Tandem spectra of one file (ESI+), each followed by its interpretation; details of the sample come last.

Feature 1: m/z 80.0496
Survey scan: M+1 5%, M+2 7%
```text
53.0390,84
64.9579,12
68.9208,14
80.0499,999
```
Ion formula C5H6N+; adduct and structure open. (p = 1.00). Elutes at 1.3 min. CE 35.
Peak formulas, by exact mass: m/z 53.0390 C4H5+ (loss of HCN); m/z 80.0499 precursor

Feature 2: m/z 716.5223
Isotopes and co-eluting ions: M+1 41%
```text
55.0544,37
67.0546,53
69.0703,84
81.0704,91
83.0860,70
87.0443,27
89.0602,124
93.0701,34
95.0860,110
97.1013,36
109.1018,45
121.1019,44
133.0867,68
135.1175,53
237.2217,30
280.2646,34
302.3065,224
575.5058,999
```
[M+H]+ of PE 34:2, C39H74NO8P (rule-based lipid annotation). Elutes at 1.4 min. CE 35.
Peak formulas, by exact mass: m/z 67.0546 C5H7+; m/z 69.0703 C5H9+; m/z 81.0704 C6H9+; m/z 83.0860 C6H11+; m/z 95.0860 C7H11+; m/z 109.1018 C8H13+; m/z 121.1019 C9H13+; m/z 135.1175 C10H15+; m/z 302.3065 C18H40NO2+; m/z 575.5058 C37H67O4+

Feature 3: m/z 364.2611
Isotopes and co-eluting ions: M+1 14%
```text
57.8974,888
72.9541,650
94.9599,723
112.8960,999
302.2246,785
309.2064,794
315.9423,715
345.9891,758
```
Not annotated. Elutes at 1.4 min. CE 35.

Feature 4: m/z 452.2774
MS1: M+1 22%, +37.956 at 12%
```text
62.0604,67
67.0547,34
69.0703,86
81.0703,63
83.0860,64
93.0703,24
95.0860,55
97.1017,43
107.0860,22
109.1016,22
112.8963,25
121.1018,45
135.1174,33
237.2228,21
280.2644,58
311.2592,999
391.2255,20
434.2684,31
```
LPE 16:1, C21H42NO7P, [M+H]+; lysophosphatidylethanolamine by its class-specific fragments. Elutes at 1.4 min. CE 35.
Peak formulas, by exact mass: m/z 62.0604 C2H8NO+; m/z 69.0703 C5H9+; m/z 81.0703 C6H9+; m/z 83.0860 C6H11+; m/z 95.0860 C7H11+; m/z 97.1017 C7H13+; m/z 121.1018 C9H13+; m/z 280.2644 C18H34NO+; m/z 311.2592 C19H35O3+

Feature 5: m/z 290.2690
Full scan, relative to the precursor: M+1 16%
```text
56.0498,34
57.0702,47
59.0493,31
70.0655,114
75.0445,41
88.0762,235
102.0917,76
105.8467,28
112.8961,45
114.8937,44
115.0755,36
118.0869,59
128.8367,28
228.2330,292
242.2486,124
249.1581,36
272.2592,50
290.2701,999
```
Ion formula C16H36NO3+; adduct and structure open. (p = 0.97). Elutes at 1.4 min. CE 35.
Peak formulas, by exact mass: m/z 56.0498 C3H6N+; m/z 57.0702 C4H9+; m/z 59.0493 C3H7O+; m/z 70.0655 C4H8N+; m/z 75.0445 C3H7O2+; m/z 88.0762 C4H10NO+; m/z 102.0917 C5H12NO+; m/z 115.0755 C6H11O2+; m/z 118.0869 C5H12NO2+; m/z 228.2330 C14H30NO+ (loss of C2H6O2); m/z 242.2486 C15H32NO+ (loss of CH4O2); m/z 272.2592 C16H34NO2+ (loss of H2O); m/z 290.2701 precursor

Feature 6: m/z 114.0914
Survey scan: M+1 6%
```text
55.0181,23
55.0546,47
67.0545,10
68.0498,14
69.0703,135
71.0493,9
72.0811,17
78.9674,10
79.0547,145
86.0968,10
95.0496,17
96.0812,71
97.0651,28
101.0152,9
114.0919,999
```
Ion formula C6H12NO+; adduct and structure open. (p = 1.00). Elutes at 1.4 min. CE 35.
Peak formulas, by exact mass: m/z 55.0181 C3H3O+ (loss of C3H9N); m/z 55.0546 C4H7+ (loss of C2H5NO); m/z 67.0545 C5H7+ (loss of CH5NO); m/z 68.0498 C4H6N+ (loss of C2H6O); m/z 69.0703 C5H9+ (loss of CH3NO); m/z 71.0493 C4H7O+ (loss of C2H5N); m/z 72.0811 C4H10N+ (loss of C2H2O); m/z 79.0547 C6H7+ (loss of H2O + NH3); m/z 86.0968 C5H12N+ (loss of CO); m/z 96.0812 C6H10N+ (loss of H2O); m/z 97.0651 C6H9O+ (loss of NH3); m/z 114.0919 precursor

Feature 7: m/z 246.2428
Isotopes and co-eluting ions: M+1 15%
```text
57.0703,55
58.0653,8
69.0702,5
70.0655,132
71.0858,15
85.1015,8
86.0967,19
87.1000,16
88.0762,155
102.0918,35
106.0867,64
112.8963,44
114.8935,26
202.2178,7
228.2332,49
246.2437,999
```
Ion formula C14H32NO2+; adduct and structure open. (p = 1.00). Elutes at 1.5 min. CE 35.
Peak formulas, by exact mass: m/z 57.0703 C4H9+; m/z 71.0858 C5H11+; m/z 85.1015 C6H13+; m/z 202.2178 C12H28NO+ (loss of C2H4O); m/z 228.2332 C14H30NO+ (loss of H2O); m/z 246.2437 precursor

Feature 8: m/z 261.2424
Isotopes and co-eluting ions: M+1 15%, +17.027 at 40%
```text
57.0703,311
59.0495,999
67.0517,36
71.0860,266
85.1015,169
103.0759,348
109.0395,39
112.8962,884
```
C15H33O3+; most likely C15H32O3 as [M+H]+. No structure assigned. Likely class: Organooxygen compounds. (p = 0.97). Elutes at 1.5 min. CE 35.
Chance of each structure for C15H32O3 [M+H]+: 0.45 1-[2-(2-methoxyethoxy)ethoxy]decane, CCCCCCCCCCOCCOCCOC; 0.55 none of these
Peak formulas, by exact mass: m/z 57.0703 C4H9+; m/z 59.0495 C3H7O+; m/z 71.0860 C5H11+; m/z 85.1015 C6H13+; m/z 103.0759 C5H11O2+

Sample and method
Organism or sample type: Vibrio cholerae
Acquired on: Thermo Fusion Orbitrap
Strain: N16961 background
Material: bacterial cells
Method: hilic pos
Sample: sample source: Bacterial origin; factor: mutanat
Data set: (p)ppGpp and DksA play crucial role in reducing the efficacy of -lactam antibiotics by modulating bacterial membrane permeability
